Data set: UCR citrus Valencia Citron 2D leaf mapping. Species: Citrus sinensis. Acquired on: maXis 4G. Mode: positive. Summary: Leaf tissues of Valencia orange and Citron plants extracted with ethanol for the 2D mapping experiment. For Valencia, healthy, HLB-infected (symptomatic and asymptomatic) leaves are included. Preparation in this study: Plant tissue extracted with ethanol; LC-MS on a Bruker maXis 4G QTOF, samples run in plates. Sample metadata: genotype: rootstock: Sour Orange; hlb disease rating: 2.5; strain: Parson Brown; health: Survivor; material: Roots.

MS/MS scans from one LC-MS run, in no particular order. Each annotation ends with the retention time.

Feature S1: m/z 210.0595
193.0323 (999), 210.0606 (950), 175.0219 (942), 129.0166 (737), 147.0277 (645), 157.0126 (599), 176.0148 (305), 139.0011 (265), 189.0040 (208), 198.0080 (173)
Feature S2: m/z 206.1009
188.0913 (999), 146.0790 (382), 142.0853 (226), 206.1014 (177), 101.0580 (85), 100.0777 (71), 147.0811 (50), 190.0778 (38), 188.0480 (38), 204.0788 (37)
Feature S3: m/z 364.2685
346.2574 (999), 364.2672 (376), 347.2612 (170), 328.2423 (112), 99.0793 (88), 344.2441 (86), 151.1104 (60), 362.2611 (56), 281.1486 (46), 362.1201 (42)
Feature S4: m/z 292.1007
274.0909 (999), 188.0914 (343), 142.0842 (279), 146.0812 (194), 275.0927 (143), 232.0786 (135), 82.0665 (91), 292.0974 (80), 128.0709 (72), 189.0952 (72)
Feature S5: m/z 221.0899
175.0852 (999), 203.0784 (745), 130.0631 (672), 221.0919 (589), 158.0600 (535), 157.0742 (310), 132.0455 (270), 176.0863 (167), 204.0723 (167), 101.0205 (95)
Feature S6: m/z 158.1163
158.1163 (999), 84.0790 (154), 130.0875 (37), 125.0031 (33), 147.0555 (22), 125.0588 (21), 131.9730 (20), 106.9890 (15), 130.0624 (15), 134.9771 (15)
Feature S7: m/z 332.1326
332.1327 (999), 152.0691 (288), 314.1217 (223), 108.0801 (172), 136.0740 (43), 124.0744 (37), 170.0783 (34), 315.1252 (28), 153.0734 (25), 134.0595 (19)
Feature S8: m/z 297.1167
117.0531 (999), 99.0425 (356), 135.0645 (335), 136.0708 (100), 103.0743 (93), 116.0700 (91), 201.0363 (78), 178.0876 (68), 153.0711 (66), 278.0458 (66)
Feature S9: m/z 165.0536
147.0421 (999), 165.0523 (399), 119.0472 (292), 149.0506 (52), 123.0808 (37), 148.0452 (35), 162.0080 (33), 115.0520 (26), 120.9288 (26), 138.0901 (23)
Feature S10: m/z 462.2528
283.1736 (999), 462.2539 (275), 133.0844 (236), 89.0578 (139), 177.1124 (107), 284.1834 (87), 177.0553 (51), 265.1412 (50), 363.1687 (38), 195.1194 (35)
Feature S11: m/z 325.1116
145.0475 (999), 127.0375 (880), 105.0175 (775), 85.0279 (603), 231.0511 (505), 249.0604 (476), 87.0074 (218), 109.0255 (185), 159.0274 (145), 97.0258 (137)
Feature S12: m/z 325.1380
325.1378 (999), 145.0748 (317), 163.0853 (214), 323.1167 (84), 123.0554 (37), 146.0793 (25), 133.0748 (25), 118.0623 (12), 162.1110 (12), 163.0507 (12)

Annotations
S1 (210.0595): The ion is C6H12NO7+. Confidence 0.99. Eluted at 0.4 min.
Fragment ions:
  210.0606: C6H12NO7+ precursor
  193.0323: C6H9O7+
  175.0219: C6H7O6+
  157.0126: C6H5O5+
  147.0277: C5H7O5+
  129.0166: C5H5O4+
S2 (206.1009): C8H16NO5+; most likely C8H15NO5 as [M+H]+. No structure assigned. Eluted at 0.4 min.
Fragment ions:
  206.1014: C8H16NO5+ precursor
  188.0913: C8H14NO4+
  146.0790: C6H12NO3+
  142.0853: C7H12NO2+
  101.0580: C5H9O2+
S3 (364.2685): C18H38NO6+; most likely C18H37NO6 as [M+H]+. No structure assigned. Confidence 0.94. Eluted at 1.6 min.
Fragment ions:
  364.2672: C18H38NO6+ precursor
  346.2574: C18H36NO5+
  151.1104: C10H15O+
  99.0793: C6H11O+
Possible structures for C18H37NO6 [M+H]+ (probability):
  0.11 OCCCC(O)CCCCCCCCC(O)C1NC(CO)C(O)C1O
  0.04 OCCCC(O)C(O)CCCCCCCCC1NC(CO)C(O)C1O
  0.04 OCCCCC(O)CCCCCCCC(O)C1NC(CO)C(O)C1O (in silico)
  0.81 other
S4 (292.1007): The ion is C11H18NO8+. Likely class: Carboxylic acids and derivatives. Confidence 0.96. Eluted at 0.7 min.
Fragment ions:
  292.0974: C11H18NO8+ precursor
  274.0909: C11H16NO7+
  232.0786: C9H14NO6+
  188.0914: C8H14NO4+
  146.0812: C6H12NO3+
  142.0842: C7H12NO2+
  128.0709: C6H10NO2+
S5 (221.0899): C11H13N2O3+; most likely C11H12N2O3 as [M+H]+. No structure assigned. Confidence 0.90. Eluted at 0.5 min.
Fragment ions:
  221.0919: C11H13N2O3+ precursor
  203.0784: C11H11N2O2+
  175.0852: C10H11N2O+
  158.0600: C10H8NO+
  157.0742: C10H9N2+
  130.0631: C9H8N+
Possible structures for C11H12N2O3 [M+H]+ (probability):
  0.38 Oxindolylalanine, NC(CC1C(=O)Nc2ccccc21)C(=O)O
  0.06 2-amino-3-(3-hydroxyindol-3-yl)propanoic acid, NC(CC1(O)C=Nc2ccccc21)C(=O)O
  0.04 O=CC1CC2(O)c3ccccc3NC2(O)N1
  0.52 other
S6 (158.1163): The ion is C8H16NO2+. Confidence 1.00. Eluted at 0.6 min.
Fragment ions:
  158.1163: C8H16NO2+ precursor
  84.0790: C5H10N+
S7 (332.1326): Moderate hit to Pyridoxine + O-Hex, Cc1ncc(COC2OC(CO)C(O)C(O)C2O)c(CO)c1O; C14H21NO8 as [M+H]+. The formula is firmer than the structure. Class: Organoheterocyclic compounds > Pyridines and derivatives. Eluted at 0.4 min.
Fragment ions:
  332.1327: C14H22NO8+ precursor
  314.1217: C14H20NO7+
  170.0783: C8H12NO3+
  152.0691: C8H10NO2+
  136.0740: C8H10NO+
  124.0744: C7H10NO+
  108.0801: C7H10N+
S8 (297.1167): The ion is C11H21O9+. Confidence 0.94. Eluted at 0.5 min.
Fragment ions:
  201.0363: C8H9O6+
  135.0645: C5H11O4+
  117.0531: C5H9O3+
  103.0743: C5H11O2+
  99.0425: C5H7O2+
S9 (165.0536): The ion is C9H9O3+. Likely class: Cinnamic acids and derivatives. Confidence 1.00. Eluted at 1.6 min.
Fragment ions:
  165.0523: C9H9O3+ precursor
  147.0421: C9H7O2+
  119.0472: C8H7O+
S10 (462.2528): C18H40NO12+; most likely C18H36O12 as [M+NH4]+. No structure assigned. Likely class: Organooxygen compounds. Eluted at 1.5 min.
Fragment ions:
  462.2539: C18H40NO12+ precursor
  284.1834: C15H26NO4+
  283.1736: C12H27O7+
  133.0844: C6H13O3+
  89.0578: C4H9O2+
Possible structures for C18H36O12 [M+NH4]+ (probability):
  0.20 OCCOCCOCCOCCOCCOCCOC1OC(CO)C(O)C(O)C1O (in silico)
  0.80 other
S11 (325.1116): The ion is C12H21O10+. Eluted at 1.1 min.
Fragment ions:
  249.0604: C9H13O8+
  159.0274: C6H7O5+
  145.0475: C6H9O4+
  127.0375: C6H7O3+
  105.0175: C3H5O4+
  87.0074: C3H3O3+
  85.0279: C4H5O2+
S12 (325.1380): C15H21N2O6+; most likely C15H20N2O6 as [M+H]+. No structure assigned. Likely class: Organooxygen compounds. Confidence 0.93. Eluted at 0.9 min.
Fragment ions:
  325.1378: C15H21N2O6+ precursor
  163.0853: C9H11N2O+
  145.0748: C9H9N2+
  133.0748: C8H9N2+
  123.0554: C6H7N2O+
Possible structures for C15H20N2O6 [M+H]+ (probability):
  0.14 Cc1ccc2nc(COC3OC(CO)C(O)C(O)C3O)[nH]c2c1 (in silico)
  0.86 other
